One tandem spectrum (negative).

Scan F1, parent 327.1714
106.0413 2
118.0290 1 <C7H4NO->
131.0376 5 <C8H5NO-•>
132.0453 5 <C8H6NO- loss of C11H17NO2>
133.0531 2
149.0482 6 <C8H7NO2-•>
157.0408 4 <C9H5N2O- loss of C10H18O2>
175.0513 9 <C9H7N2O2- loss of C10H16O>
176.0591 15 <C9H8N2O2-•>
187.0877 1 <C11H11N2O- loss of C8H12O2>
266.1554 6 <C18H20NO- loss of CH3NO2>
291.1503 12 <C19H19N2O- loss of 2 H2O>
309.1608 46 <C19H21N2O2- loss of H2O>
327.1714 100 <C19H23N2O3- (precursor)>
What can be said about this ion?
Putatively labetalol (C19H24N2O3, [M-H]-): CC(CCc1ccccc1)NCC(O)c1ccc(O)c(C(N)=O)c1.
